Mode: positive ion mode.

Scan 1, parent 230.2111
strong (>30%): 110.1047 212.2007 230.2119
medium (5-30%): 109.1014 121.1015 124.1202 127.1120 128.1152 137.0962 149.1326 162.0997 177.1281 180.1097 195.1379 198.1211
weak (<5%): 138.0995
Composition C13H28NO2+; not identified further. Retention 6.7 min.
Annotated peaks: 109.1014: C8H13+ | 121.1015: C9H13+ | 127.1120: C8H15O+ | 149.1326: C11H17+ | 212.2007: C13H26NO+ | 230.2119: C13H28NO2+ precursor

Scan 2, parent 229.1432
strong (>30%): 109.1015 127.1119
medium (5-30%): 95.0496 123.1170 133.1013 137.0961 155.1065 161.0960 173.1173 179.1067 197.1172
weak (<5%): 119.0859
Likely formula C12H20O4 ([M+H]+, ion C12H21O4+). Class: Keto acids and derivatives. Retention 6.7 min.
Annotated peaks: 95.0496: C6H7O+ | 109.1015: C8H13+ | 119.0859: C9H11+ | 123.1170: C9H15+ | 127.1119: C8H15O+ | 133.1013: C10H13+ | 137.0961: C9H13O+ | 155.1065: C9H15O2+ | 161.0960: C11H13O+ | 173.1173: C9H17O3+ | 179.1067: C11H15O2+ | 197.1172: C11H17O3+

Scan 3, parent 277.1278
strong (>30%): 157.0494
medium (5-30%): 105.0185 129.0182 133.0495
Putatively Triethyl citrate (C12H20O7, [M+H]+): CCOC(=O)CC(O)(CC(=O)OCC)C(=O)OCC. Belongs to Organic acids and derivatives / Carboxylic acids and derivatives. Retention 6.7 min.
Annotated peaks: 105.0185: C3H5O4+ | 129.0182: C5H5O4+ | 133.0495: C5H9O4+ | 157.0494: C7H9O4+

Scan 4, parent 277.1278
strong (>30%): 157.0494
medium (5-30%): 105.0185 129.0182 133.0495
Triethyl citrate, C12H20O7, [M+H]+, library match (level 2). SMILES O=C(CC(O)(CC(=O)OCC)C(=O)OCC)OCC. Belongs to Carboxylic acids and derivatives. Retention 6.8 min.
Annotated peaks: 105.0185: C3H5O4+ | 129.0182: C5H5O4+ | 133.0495: C5H9O4+ | 157.0494: C7H9O4+

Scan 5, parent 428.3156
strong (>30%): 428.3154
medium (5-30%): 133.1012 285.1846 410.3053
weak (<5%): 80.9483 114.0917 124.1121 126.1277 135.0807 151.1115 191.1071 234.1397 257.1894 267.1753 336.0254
Composition C27H42NO3+; not identified further. Class: Steroids and steroid derivatives. Retention 6.8 min.
Annotated peaks: 114.0917: C6H12NO+ | 124.1121: C8H14N+ | 126.1277: C8H16N+ | 133.1012: C10H13+ | 135.0807: C9H11O+ | 151.1115: C10H15O+ | 191.1071: C12H15O2+ | 257.1894: C18H25O+ | 267.1753: C19H23O+ | 285.1846: C19H25O2+ | 410.3053: C27H40NO2+ | 428.3154: C27H42NO3+ precursor

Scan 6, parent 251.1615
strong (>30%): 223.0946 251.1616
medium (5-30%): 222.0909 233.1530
Not annotated. Retention 6.9 min.

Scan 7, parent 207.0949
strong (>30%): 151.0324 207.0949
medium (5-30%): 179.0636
Likely formula C11H14N2S ([M+H]+, ion C11H15N2S+). Retention 6.9 min.
Annotated peaks: 151.0324: C7H7N2S+ | 179.0636: C9H11N2S+ | 207.0949: C11H15N2S+ precursor

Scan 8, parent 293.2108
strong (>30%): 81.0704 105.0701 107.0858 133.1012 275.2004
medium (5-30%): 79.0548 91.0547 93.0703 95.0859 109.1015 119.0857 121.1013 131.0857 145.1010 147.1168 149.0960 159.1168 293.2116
Composition C18H29O3+; not identified further. Class: Fatty Acyls. Retention 7.0 min.
Annotated peaks: 79.0548: C6H7+ | 81.0704: C6H9+ | 91.0547: C7H7+ | 93.0703: C7H9+ | 95.0859: C7H11+ | 105.0701: C8H9+ | 107.0858: C8H11+ | 109.1015: C8H13+ | 119.0857: C9H11+ | 121.1013: C9H13+ | 131.0857: C10H11+ | 133.1012: C10H13+ | 145.1010: C11H13+ | 147.1168: C11H15+ | 149.0960: C10H13O+ | 159.1168: C12H15+ | 275.2004: C18H27O2+ | 293.2116: C18H29O3+ precursor

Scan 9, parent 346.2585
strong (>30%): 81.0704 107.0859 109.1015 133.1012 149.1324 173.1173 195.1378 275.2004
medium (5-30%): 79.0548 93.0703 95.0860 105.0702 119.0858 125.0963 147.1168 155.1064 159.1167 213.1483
Likely formula C18H32O5 ([M+NH4]+, ion C18H36NO5+). Class: Fatty Acyls. Retention 7.0 min.
Annotated peaks: 79.0548: C6H7+ | 81.0704: C6H9+ | 93.0703: C7H9+ | 95.0860: C7H11+ | 105.0702: C8H9+ | 107.0859: C8H11+ | 109.1015: C8H13+ | 119.0858: C9H11+ | 125.0963: C8H13O+ | 133.1012: C10H13+ | 147.1168: C11H15+ | 149.1324: C11H17+ | 155.1064: C9H15O2+ | 159.1167: C12H15+ | 173.1173: C9H17O3+ | 213.1483: C12H21O3+ | 275.2004: C18H27O2+

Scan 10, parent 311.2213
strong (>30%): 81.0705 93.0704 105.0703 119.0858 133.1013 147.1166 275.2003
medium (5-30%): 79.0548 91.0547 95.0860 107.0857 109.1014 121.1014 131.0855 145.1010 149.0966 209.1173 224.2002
Composition C18H31O4+; not identified further. Class: Fatty Acyls. Retention 7.0 min.
Annotated peaks: 79.0548: C6H7+ | 81.0705: C6H9+ | 91.0547: C7H7+ | 93.0704: C7H9+ | 95.0860: C7H11+ | 105.0703: C8H9+ | 107.0857: C8H11+ | 109.1014: C8H13+ | 119.0858: C9H11+ | 121.1014: C9H13+ | 131.0855: C10H11+ | 133.1013: C10H13+ | 145.1010: C11H13+ | 147.1166: C11H15+ | 149.0966: C10H13O+ | 209.1173: C12H17O3+ | 275.2003: C18H27O2+

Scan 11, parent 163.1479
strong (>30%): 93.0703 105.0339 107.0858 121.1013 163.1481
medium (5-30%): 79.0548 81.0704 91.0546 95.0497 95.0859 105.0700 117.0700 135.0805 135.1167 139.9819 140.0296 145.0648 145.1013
Composition C12H19+; not identified further. Retention 7.0 min.
Annotated peaks: 79.0548: C6H7+ | 81.0704: C6H9+ | 91.0546: C7H7+ | 93.0703: C7H9+ | 95.0859: C7H11+ | 105.0700: C8H9+ | 107.0858: C8H11+ | 121.1013: C9H13+ | 135.1167: C10H15+ | 163.1481: C12H19+ precursor

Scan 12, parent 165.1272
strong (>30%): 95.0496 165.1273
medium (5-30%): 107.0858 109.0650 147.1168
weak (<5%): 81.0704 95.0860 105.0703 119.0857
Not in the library, but it fragments like Cashmeran (CC1C(C)(C)C2=C(C(=O)CCC2)C1(C)C) offset by -42.0470 = -C3H6. That gives C11H16O ([M+H]+). Treat the relationship as a lead only. Retention 7.0 min.
Annotated peaks: 81.0704: C6H9+ | 95.0496: C6H7O+ | 95.0860: C7H11+ | 105.0703: C8H9+ | 107.0858: C8H11+ | 109.0650: C7H9O+ | 119.0857: C9H11+ | 147.1168: C11H15+ | 165.1273: C11H17O+ precursor

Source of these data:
Source given for the study: environmental samples
Mass spectrometer: Q Exactive
Preparation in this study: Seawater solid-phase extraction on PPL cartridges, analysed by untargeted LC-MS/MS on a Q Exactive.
Extract: PPL solid-phase extraction
Material: coastal sea water DOM
Dataset: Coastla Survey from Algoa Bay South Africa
